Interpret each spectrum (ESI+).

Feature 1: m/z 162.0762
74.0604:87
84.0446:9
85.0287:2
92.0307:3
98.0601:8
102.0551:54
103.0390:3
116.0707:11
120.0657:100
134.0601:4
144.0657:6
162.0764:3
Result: C6H12NO4+; most likely C6H11NO4 as [M+H]+. No structure assigned. Class: Carboxylic acids and derivatives. Retention 133 s.
Structure candidates for C6H11NO4 [M+H]+, most likely first: N-acetyl-threonine, CC(=O)NC(C(=O)O)C(C)O: 35% | not listed: 65%
Annotated peaks: 74.0604 = C3H8NO+ (C3H4O3 lost) | 84.0446 = C4H6NO+ (C2H6O3 lost) | 98.0601 = C5H8NO+ (CH2O2 + H2O lost) | 102.0551 = C4H8NO2+ (C2H4O2 lost) | 116.0707 = C5H10NO2+ (CH2O2 lost) | 120.0657 = C4H10NO3+ (C2H2O lost) | 144.0657 = C6H10NO3+ (H2O lost) | 162.0764 = C6H12NO4+ precursor

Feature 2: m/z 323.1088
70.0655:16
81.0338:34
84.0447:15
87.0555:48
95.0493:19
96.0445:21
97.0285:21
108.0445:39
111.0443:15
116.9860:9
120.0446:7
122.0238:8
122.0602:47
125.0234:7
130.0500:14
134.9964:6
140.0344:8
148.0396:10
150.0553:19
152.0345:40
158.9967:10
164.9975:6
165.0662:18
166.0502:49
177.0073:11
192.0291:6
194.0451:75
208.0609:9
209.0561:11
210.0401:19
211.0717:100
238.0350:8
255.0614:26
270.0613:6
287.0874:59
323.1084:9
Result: C11H19N2O9+; most likely C11H18N2O9 as [M+H]+. No structure assigned. Retention 151 s.
Structure candidates for C11H18N2O9 [M+H]+, most likely first: COC1C(C(=O)NC(CC(N)=O)C(=O)O)OC(O)C(O)C1O (in silico): 7% | CC(=O)NC1C(O)CC(O)(C(=O)O)OC1C(O)C(O)C(N)=O: 4% | not listed: 89%
Annotated peaks: 70.0655 = C4H8N+ | 81.0338 = C5H5O+ | 84.0447 = C4H6NO+ | 87.0555 = C3H7N2O+ | 95.0493 = C6H7O+ | 96.0445 = C5H6NO+ | 97.0285 = C5H5O2+ | 108.0445 = C6H6NO+ | 111.0443 = C6H7O2+ | 120.0446 = C7H6NO+ | 122.0238 = C6H4NO2+ | 122.0602 = C7H8NO+ | 125.0234 = C6H5O3+ | 130.0500 = C5H8NO3+ | 140.0344 = C6H6NO3+ | 148.0396 = C8H6NO2+ | 150.0553 = C8H8NO2+ | 152.0345 = C7H6NO3+ | 165.0662 = C8H9N2O2+ | 166.0502 = C8H8NO3+ | 192.0291 = C9H6NO4+ | 194.0451 = C9H8NO4+ | 208.0609 = C10H10NO4+ | 209.0561 = C9H9N2O4+ | 210.0401 = C9H8NO5+ | 211.0717 = C9H11N2O4+ | 238.0350 = C10H8NO6+ (CH11NO3 lost) | 255.0614 = C10H11N2O6+ (CH8O3 lost) | 270.0613 = C11H12NO7+ (2 H2O + NH3 lost) | 287.0874 = C11H15N2O7+ (2 H2O lost) | 323.1084 = C11H19N2O9+ precursor

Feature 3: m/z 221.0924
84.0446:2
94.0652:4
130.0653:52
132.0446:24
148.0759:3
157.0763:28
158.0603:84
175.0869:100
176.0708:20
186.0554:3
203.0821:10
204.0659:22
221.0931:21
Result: C11H13N2O3+; most likely C11H12N2O3 as [M+H]+. No structure assigned. Retention 159 s.
Structure candidates for C11H12N2O3 [M+H]+, most likely first: Oxindolylalanine, NC(CC1C(=O)Nc2ccccc21)C(=O)O: 38% | O=C(O)C1CC2c3ccccc3NOC2N1: 4% | 2-(3-amino-2-oxo-3,4-dihydro-1H-quinolin-4-yl)acetic acid, NC1C(=O)Nc2ccccc2C1CC(=O)O: 4% | O=C(O)C1CC2(O)c3ccccc3NC2N1: 3% | not listed: 51%
Annotated peaks: 130.0653 = C9H8N+ (C2H5NO3 lost) | 132.0446 = C8H6NO+ (C3H7NO2 lost) | 157.0763 = C10H9N2+ (CH2O2 + H2O lost) | 158.0603 = C10H8NO+ (CH5NO2 lost) | 175.0869 = C10H11N2O+ (CH2O2 lost) | 176.0708 = C10H10NO2+ (CH3NO lost) | 203.0821 = C11H11N2O2+ (H2O lost) | 204.0659 = C11H10NO3+ (NH3 lost) | 221.0931 = C11H13N2O3+ precursor

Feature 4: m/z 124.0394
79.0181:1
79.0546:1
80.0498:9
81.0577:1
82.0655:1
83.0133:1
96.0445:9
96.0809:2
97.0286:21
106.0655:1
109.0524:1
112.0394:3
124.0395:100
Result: Best ion formula, uncertain: C6H6NO2+. Retention 148 s.
Annotated peaks: 80.0498 = C5H6N+ (CO2 lost) | 96.0445 = C5H6NO+ (CO lost) | 97.0286 = C5H5O2+ (HCN lost) | 124.0395 = C6H6NO2+ precursor

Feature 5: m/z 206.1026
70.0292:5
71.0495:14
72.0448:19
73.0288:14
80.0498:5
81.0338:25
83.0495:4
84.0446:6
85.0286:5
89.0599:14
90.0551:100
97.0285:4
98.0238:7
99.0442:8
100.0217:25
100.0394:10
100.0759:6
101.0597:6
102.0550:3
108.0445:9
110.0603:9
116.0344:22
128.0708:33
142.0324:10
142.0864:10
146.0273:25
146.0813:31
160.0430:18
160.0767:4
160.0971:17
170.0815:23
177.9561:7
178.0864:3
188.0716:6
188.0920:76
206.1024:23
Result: C8H16NO5+; most likely C8H15NO5 as [M+H]+. No structure assigned. Retention 144 s.
Structure candidates for C8H15NO5 [M+H]+, most likely first: 3-[(2,3-dihydroxy-3-methylbutanoyl)amino]propanoic acid, CC(C)(O)C(O)C(=O)NCCC(=O)O: 31% | 3-[(2,4-dihydroxy-3-methylbutanoyl)amino]propanoic acid, CC(CO)C(O)C(=O)NCCC(=O)O: 4% | not listed: 65%
Annotated peaks: 70.0292 = C3H4NO+ | 71.0495 = C4H7O+ | 72.0448 = C3H6NO+ | 73.0288 = C3H5O2+ | 80.0498 = C5H6N+ | 81.0338 = C5H5O+ | 83.0495 = C5H7O+ | 84.0446 = C4H6NO+ | 85.0286 = C4H5O2+ | 89.0599 = C4H9O2+ | 90.0551 = C3H8NO2+ | 97.0285 = C5H5O2+ | 98.0238 = C4H4NO2+ | 99.0442 = C5H7O2+ | 100.0394 = C4H6NO2+ | 100.0759 = C5H10NO+ | 101.0597 = C5H9O2+ | 108.0445 = C6H6NO+ (C2H10O4 lost) | 110.0603 = C6H8NO+ (C2H8O4 lost) | 116.0344 = C4H6NO3+ (C4H10O2 lost) | 128.0708 = C6H10NO2+ (C2H6O3 lost) | 142.0864 = C7H12NO2+ (CH2O2 + H2O lost) | 146.0813 = C6H12NO3+ (C2H4O2 lost) | 160.0971 = C7H14NO3+ (CH2O2 lost) | 170.0815 = C8H12NO3+ (2 H2O lost) | 188.0920 = C8H14NO4+ (H2O lost) | 206.1024 = C8H16NO5+ precursor

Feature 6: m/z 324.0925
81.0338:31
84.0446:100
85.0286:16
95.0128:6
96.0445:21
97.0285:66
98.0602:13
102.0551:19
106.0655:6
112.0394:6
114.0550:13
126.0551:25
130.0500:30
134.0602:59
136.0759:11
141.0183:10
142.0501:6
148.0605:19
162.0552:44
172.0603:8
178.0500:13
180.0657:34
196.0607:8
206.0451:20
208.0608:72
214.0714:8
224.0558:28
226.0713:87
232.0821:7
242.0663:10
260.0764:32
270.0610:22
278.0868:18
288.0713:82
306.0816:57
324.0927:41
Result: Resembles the [M+H]+ spectrum of a known compound (O=CC(NC(CCC(=O)O)C(=O)O)C(O)C(O)C(O)CO, m/z 310.1133); the precursor differs by +O -H2. 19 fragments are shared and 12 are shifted. So [M+H]+ of C11H17NO10. The scaffold is a hypothesis. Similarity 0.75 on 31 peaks. Retention 160 s.
Annotated peaks: 84.0446 = C4H6NO+ | 85.0286 = C4H5O2+ | 97.0285 = C5H5O2+ | 102.0551 = C4H8NO2+ | 114.0550 = C5H8NO2+ | 126.0551 = C6H8NO2+ | 130.0500 = C5H8NO3+ | 136.0759 = C8H10NO+ | 141.0183 = C6H5O4+ | 142.0501 = C6H8NO3+ | 148.0605 = C5H10NO4+ | 172.0603 = C7H10NO4+ | 178.0500 = C9H8NO3+ | 180.0657 = C9H10NO3+ | 196.0607 = C9H10NO4+ | 206.0451 = C10H8NO4+ | 208.0608 = C10H10NO4+ | 214.0714 = C9H12NO5+ | 224.0558 = C10H10NO5+ | 226.0713 = C10H12NO5+ (CH6O5 lost) | 242.0663 = C10H12NO6+ (CH6O4 lost) | 260.0764 = C10H14NO7+ (CH2O2 + H2O lost) | 270.0610 = C11H12NO7+ (3 H2O lost) | 278.0868 = C10H16NO8+ (CH2O2 lost) | 288.0713 = C11H14NO8+ (2 H2O lost) | 306.0816 = C11H16NO9+ (H2O lost) | 324.0927 = C11H18NO10+ precursor

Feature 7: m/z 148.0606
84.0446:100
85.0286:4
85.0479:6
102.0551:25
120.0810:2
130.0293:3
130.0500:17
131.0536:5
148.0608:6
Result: C5H9NO4, seen as [M+H]+. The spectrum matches glutamic acid, NC(CCC(=O)O)C(=O)O (MSI level 2). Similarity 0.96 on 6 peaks. Retention 139 s.
Annotated peaks: 84.0446 = C4H6NO+ (CH2O2 + H2O lost) | 85.0286 = C4H5O2+ (CH5NO2 lost) | 102.0551 = C4H8NO2+ (CH2O2 lost) | 130.0500 = C5H8NO3+ (H2O lost) | 148.0608 = C5H10NO4+ precursor

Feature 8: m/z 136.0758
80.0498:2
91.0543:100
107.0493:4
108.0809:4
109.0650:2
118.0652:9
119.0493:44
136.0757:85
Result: The ion is C8H10NO+. Possibly formed in the source. Retention 131 s.
Annotated peaks: 91.0543 = C7H7+ (CH3NO lost) | 118.0652 = C8H8N+ (H2O lost) | 119.0493 = C8H7O+ (NH3 lost) | 136.0757 = C8H10NO+ precursor

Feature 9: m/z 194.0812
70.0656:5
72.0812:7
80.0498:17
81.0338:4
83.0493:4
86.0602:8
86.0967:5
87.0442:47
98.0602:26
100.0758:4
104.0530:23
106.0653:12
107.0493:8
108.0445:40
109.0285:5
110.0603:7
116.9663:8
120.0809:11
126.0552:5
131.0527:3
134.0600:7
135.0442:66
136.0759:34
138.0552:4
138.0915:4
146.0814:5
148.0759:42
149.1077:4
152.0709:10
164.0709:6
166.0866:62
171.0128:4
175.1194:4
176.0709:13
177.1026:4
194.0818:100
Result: The ion is C10H12NO3+. Retention 131 s.
Annotated peaks: 70.0656 = C4H8N+ | 80.0498 = C5H6N+ | 81.0338 = C5H5O+ | 83.0493 = C5H7O+ | 86.0602 = C4H8NO+ | 87.0442 = C4H7O2+ | 98.0602 = C5H8NO+ (C5H4O2 lost) | 106.0653 = C7H8N+ (C3H4O3 lost) | 107.0493 = C7H7O+ (C3H5NO2 lost) | 108.0445 = C6H6NO+ (C4H6O2 lost) | 109.0285 = C6H5O2+ (C4H7NO lost) | 110.0603 = C6H8NO+ (C4H4O2 lost) | 120.0809 = C8H10N+ (C2H2O3 lost) | 126.0552 = C6H8NO2+ (C4H4O lost) | 134.0600 = C8H8NO+ (C2H4O2 lost) | 135.0442 = C8H7O2+ (C2H5NO lost) | 136.0759 = C8H10NO+ (C2H2O2 lost) | 138.0552 = C7H8NO2+ (C3H4O lost) | 138.0915 = C8H12NO+ (C2O2 lost) | 148.0759 = C9H10NO+ (CH2O2 lost) | 152.0709 = C8H10NO2+ (C2H2O lost) | 164.0709 = C9H10NO2+ (CH2O lost) | 166.0866 = C9H12NO2+ (CO lost) | 176.0709 = C10H10NO2+ (H2O lost) | 194.0818 = C10H12NO3+ precursor

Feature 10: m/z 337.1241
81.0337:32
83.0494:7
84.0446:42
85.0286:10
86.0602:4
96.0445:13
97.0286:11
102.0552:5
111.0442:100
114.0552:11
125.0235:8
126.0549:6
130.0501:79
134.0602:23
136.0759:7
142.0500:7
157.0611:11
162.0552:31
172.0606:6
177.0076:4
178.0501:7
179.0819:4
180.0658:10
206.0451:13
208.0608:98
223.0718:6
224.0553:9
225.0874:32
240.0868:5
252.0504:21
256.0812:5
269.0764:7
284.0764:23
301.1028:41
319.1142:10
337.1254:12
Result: C12H21N2O9+; most likely C12H20N2O9 as [M+H]+. No structure assigned. Class: Carboxylic acids and derivatives. Retention 161 s.
Annotated peaks: 81.0337 = C5H5O+ | 83.0494 = C5H7O+ | 84.0446 = C4H6NO+ | 85.0286 = C4H5O2+ | 86.0602 = C4H8NO+ | 96.0445 = C5H6NO+ | 97.0286 = C5H5O2+ | 102.0552 = C4H8NO2+ | 111.0442 = C6H7O2+ | 114.0552 = C5H8NO2+ | 125.0235 = C6H5O3+ | 126.0549 = C6H8NO2+ | 130.0501 = C5H8NO3+ | 134.0602 = C8H8NO+ | 136.0759 = C8H10NO+ | 142.0500 = C6H8NO3+ | 157.0611 = C6H9N2O3+ | 162.0552 = C9H8NO2+ | 172.0606 = C7H10NO4+ | 178.0501 = C9H8NO3+ | 179.0819 = C9H11N2O2+ | 180.0658 = C9H10NO3+ | 206.0451 = C10H8NO4+ | 208.0608 = C10H10NO4+ | 223.0718 = C10H11N2O4+ | 224.0553 = C10H10NO5+ | 225.0874 = C10H13N2O4+ | 240.0868 = C11H14NO5+ (CH7NO4 lost) | 252.0504 = C11H10NO6+ (CH11NO3 lost) | 256.0812 = C11H14NO6+ (CH7NO3 lost) | 269.0764 = C11H13N2O6+ (CH8O3 lost) | 284.0764 = C12H14NO7+ (2 H2O + NH3 lost) | 301.1028 = C12H17N2O7+ (2 H2O lost) | 319.1142 = C12H19N2O8+ (H2O lost) | 337.1254 = C12H21N2O9+ precursor

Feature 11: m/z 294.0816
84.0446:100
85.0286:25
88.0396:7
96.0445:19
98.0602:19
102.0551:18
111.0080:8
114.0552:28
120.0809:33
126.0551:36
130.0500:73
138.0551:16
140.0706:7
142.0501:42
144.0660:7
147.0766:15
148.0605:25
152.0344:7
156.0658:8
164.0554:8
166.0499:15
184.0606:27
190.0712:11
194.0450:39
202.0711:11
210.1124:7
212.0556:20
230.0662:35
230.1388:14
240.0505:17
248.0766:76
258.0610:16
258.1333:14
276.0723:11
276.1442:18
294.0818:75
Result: C10H16NO9+ fits the precursor and fragments; [M+H]+ of C10H15NO9. Structure not assigned. Retention 156 s.
Annotated peaks: 84.0446 = C4H6NO+ | 85.0286 = C4H5O2+ | 88.0396 = C3H6NO2+ | 96.0445 = C5H6NO+ | 98.0602 = C5H8NO+ | 102.0551 = C4H8NO2+ | 111.0080 = C5H3O3+ | 114.0552 = C5H8NO2+ | 120.0809 = C8H10N+ | 126.0551 = C6H8NO2+ | 130.0500 = C5H8NO3+ | 138.0551 = C7H8NO2+ | 140.0706 = C7H10NO2+ | 142.0501 = C6H8NO3+ | 144.0660 = C6H10NO3+ | 148.0605 = C5H10NO4+ | 152.0344 = C7H6NO3+ | 156.0658 = C7H10NO3+ | 164.0554 = C5H10NO5+ | 166.0499 = C8H8NO3+ | 184.0606 = C8H10NO4+ | 190.0712 = C7H12NO5+ | 194.0450 = C9H8NO4+ | 202.0711 = C8H12NO5+ (C2H4O4 lost) | 212.0556 = C9H10NO5+ (CH6O4 lost) | 230.0662 = C9H12NO6+ (CH2O2 + H2O lost) | 240.0505 = C10H10NO6+ (3 H2O lost) | 248.0766 = C9H14NO7+ (CH2O2 lost) | 258.0610 = C10H12NO7+ (2 H2O lost) | 276.0723 = C10H14NO8+ (H2O lost) | 294.0818 = C10H16NO9+ precursor

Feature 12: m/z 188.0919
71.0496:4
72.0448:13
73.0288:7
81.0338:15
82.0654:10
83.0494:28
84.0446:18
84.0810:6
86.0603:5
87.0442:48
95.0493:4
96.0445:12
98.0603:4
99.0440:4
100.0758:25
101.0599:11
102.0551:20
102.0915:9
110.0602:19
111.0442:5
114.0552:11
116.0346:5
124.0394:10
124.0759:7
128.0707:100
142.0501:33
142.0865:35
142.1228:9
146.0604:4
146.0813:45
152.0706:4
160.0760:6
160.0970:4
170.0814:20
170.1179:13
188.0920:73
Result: The ion is C8H14NO4+. Retention 156 s.
Annotated peaks: 71.0496 = C4H7O+ | 72.0448 = C3H6NO+ | 73.0288 = C3H5O2+ | 81.0338 = C5H5O+ | 82.0654 = C5H8N+ | 83.0494 = C5H7O+ | 84.0446 = C4H6NO+ | 84.0810 = C5H10N+ | 86.0603 = C4H8NO+ | 87.0442 = C4H7O2+ | 96.0445 = C5H6NO+ (C3H8O3 lost) | 100.0758 = C5H10NO+ (C3H4O3 lost) | 101.0599 = C5H9O2+ (C3H5NO2 lost) | 102.0551 = C4H8NO2+ (C4H6O2 lost) | 102.0915 = C5H12NO+ (C3H2O3 lost) | 110.0602 = C6H8NO+ (C2H6O3 lost) | 111.0442 = C6H7O2+ (C2H7NO2 lost) | 114.0552 = C5H8NO2+ (C3H6O2 lost) | 116.0346 = C4H6NO3+ (C4H8O lost) | 124.0394 = C6H6NO2+ (C2H8O2 lost) | 124.0759 = C7H10NO+ (CH2O2 + H2O lost) | 128.0707 = C6H10NO2+ (C2H4O2 lost) | 142.0501 = C6H8NO3+ (C2H6O lost) | 142.0865 = C7H12NO2+ (CH2O2 lost) | 146.0813 = C6H12NO3+ (C2H2O lost) | 160.0970 = C7H14NO3+ (CO lost) | 170.0814 = C8H12NO3+ (H2O lost) | 188.0920 = C8H14NO4+ precursor

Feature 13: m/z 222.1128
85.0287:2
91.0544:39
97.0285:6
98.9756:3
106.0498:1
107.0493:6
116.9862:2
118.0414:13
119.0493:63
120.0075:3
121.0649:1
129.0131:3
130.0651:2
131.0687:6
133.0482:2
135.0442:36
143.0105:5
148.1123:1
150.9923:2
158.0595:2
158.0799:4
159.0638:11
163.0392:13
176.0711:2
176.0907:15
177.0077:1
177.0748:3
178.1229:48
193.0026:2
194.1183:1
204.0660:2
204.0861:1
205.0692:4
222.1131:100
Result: The ion is C12H16NO3+. Retention 159 s.
Annotated peaks: 91.0544 = C7H7+ | 97.0285 = C5H5O2+ | 107.0493 = C7H7O+ | 118.0414 = C8H6O+• | 119.0493 = C8H7O+ | 135.0442 = C8H7O2+ (C4H9NO lost) | 163.0392 = C9H7O3+ (C3H9N lost) | 178.1229 = C11H16NO+ (CO2 lost) | 222.1131 = C12H16NO3+ precursor

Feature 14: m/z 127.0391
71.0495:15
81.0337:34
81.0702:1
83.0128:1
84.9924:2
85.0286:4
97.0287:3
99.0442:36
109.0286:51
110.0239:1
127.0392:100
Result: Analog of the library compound (Cc1cc(O)c(C)o1); mass difference +13.9793, +O -H2. (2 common, 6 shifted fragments) That gives C6H6O3 ([M+H]+). Reads as CH2 oxidized to a carbonyl. The link is tentative. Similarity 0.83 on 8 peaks. Retention 145 s.
Annotated peaks: 71.0495 = C4H7O+ (C2O2 lost) | 81.0337 = C5H5O+ (CH2O2 lost) | 83.0128 = C4H3O2+ (C2H4O lost) | 84.9924 = C3HO3+ (C3H6 lost) | 85.0286 = C4H5O2+ (C2H2O lost) | 99.0442 = C5H7O2+ (CO lost) | 109.0286 = C6H5O2+ (H2O lost) | 127.0392 = C6H7O3+ precursor

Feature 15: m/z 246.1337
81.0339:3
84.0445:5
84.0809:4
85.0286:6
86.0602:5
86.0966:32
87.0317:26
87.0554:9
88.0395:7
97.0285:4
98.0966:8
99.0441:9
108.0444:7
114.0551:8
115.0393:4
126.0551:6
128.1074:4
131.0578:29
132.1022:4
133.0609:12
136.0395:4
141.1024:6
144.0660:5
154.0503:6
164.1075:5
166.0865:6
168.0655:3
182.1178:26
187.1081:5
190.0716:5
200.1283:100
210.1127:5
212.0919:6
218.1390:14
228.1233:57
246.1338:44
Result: The ion is C11H20NO5+. Class: Carboxylic acids and derivatives. Retention 159 s.
Annotated peaks: 84.0445 = C4H6NO+ | 85.0286 = C4H5O2+ | 86.0602 = C4H8NO+ | 86.0966 = C5H12N+ | 88.0395 = C3H6NO2+ | 98.0966 = C6H12N+ | 99.0441 = C5H7O2+ | 108.0444 = C6H6NO+ | 114.0551 = C5H8NO2+ | 126.0551 = C6H8NO2+ | 132.1022 = C6H14NO2+ | 144.0660 = C6H10NO3+ | 164.1075 = C10H14NO+ (CH6O4 lost) | 166.0865 = C9H12NO2+ (C2H8O3 lost) | 182.1178 = C10H16NO2+ (CH2O2 + H2O lost) | 190.0716 = C7H12NO5+ (C4H8 lost) | 200.1283 = C10H18NO3+ (CH2O2 lost) | 210.1127 = C11H16NO3+ (2 H2O lost) | 212.0919 = C10H14NO4+ (CH6O lost) | 218.1390 = C10H20NO4+ (CO lost) | 228.1233 = C11H18NO4+ (H2O lost) | 246.1338 = C11H20NO5+ precursor

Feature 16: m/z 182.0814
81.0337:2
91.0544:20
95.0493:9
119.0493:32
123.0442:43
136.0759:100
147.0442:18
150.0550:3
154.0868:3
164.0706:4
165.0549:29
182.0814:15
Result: The ion is C9H12NO3+. Class: Carboxylic acids and derivatives. Retention 134 s.
Annotated peaks: 91.0544 = C7H7+ (C2H5NO3 lost) | 95.0493 = C6H7O+ (C3H5NO2 lost) | 119.0493 = C8H7O+ (CH5NO2 lost) | 123.0442 = C7H7O2+ (C2H5NO lost) | 136.0759 = C8H10NO+ (CH2O2 lost) | 147.0442 = C9H7O2+ (H2O + NH3 lost) | 165.0549 = C9H9O3+ (NH3 lost) | 182.0814 = C9H12NO3+ precursor

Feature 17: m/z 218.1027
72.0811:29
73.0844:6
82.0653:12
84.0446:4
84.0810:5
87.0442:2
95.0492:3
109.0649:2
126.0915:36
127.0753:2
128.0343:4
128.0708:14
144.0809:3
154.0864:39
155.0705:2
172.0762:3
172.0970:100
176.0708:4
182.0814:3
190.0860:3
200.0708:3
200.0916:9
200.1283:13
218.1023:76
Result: C9H16NO5+; most likely C9H15NO5 as [M+H]+. No structure assigned. Retention 132 s.
Structure candidates for C9H15NO5 [M+H]+, most likely first: 6-amino-3,3-dimethyl-2-oxoheptanedioic acid, CC(C)(CCC(N)C(=O)O)C(=O)C(=O)O: 12% | NC(CCCCCC(=O)C(=O)O)C(=O)O (in silico): 8% | 2-amino-8-hydroxy-6,7-dioxononanoic acid, CC(O)C(=O)C(=O)CCCC(N)C(=O)O: 5% | not listed: 75%
Annotated peaks: 72.0811 = C4H10N+ | 82.0653 = C5H8N+ | 84.0810 = C5H10N+ | 126.0915 = C7H12NO+ (C2H4O4 lost) | 128.0708 = C6H10NO2+ (C3H6O3 lost) | 154.0864 = C8H12NO2+ (CH2O2 + H2O lost) | 172.0970 = C8H14NO3+ (CH2O2 lost) | 200.0916 = C9H14NO4+ (H2O lost) | 218.1023 = C9H16NO5+ precursor

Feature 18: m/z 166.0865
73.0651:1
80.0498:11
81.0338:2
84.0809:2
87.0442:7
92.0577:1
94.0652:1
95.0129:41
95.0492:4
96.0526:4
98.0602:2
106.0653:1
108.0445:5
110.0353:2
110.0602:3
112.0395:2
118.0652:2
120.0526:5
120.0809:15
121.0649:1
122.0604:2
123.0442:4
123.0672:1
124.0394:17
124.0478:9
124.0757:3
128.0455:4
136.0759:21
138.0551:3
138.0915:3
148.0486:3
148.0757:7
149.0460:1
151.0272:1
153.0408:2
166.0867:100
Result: The ion is C9H12NO2+. Retention 133 s.
Annotated peaks: 80.0498 = C5H6N+ (C4H6O2 lost) | 81.0338 = C5H5O+ (C4H7NO lost) | 84.0809 = C5H10N+ (C4H2O2 lost) | 87.0442 = C4H7O2+ (C5H5N lost) | 95.0129 = C5H3O2+ (C4H9N lost) | 95.0492 = C6H7O+ (C3H5NO lost) | 98.0602 = C5H8NO+ (C4H4O lost) | 108.0445 = C6H6NO+ (C3H6O lost) | 110.0602 = C6H8NO+ (C3H4O lost) | 112.0395 = C5H6NO2+ (C4H6 lost) | 120.0809 = C8H10N+ (CH2O2 lost) | 122.0604 = C7H8NO+ (C2H4O lost) | 123.0442 = C7H7O2+ (C2H5N lost) | 124.0394 = C6H6NO2+ (C3H6 lost) | 124.0757 = C7H10NO+ (C2H2O lost) | 136.0759 = C8H10NO+ (CH2O lost) | 138.0551 = C7H8NO2+ (C2H4 lost) | 138.0915 = C8H12NO+ (CO lost) | 148.0757 = C9H10NO+ (H2O lost) | 166.0867 = C9H12NO2+ precursor

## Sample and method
Organism or sample type: Solanum lycopersicum
Acquired on: Q Exactive
Extract: methanol-water (1:1)
Method: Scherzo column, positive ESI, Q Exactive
Material: Mesocarp
Study: Tomato Endophyte Positive Mode
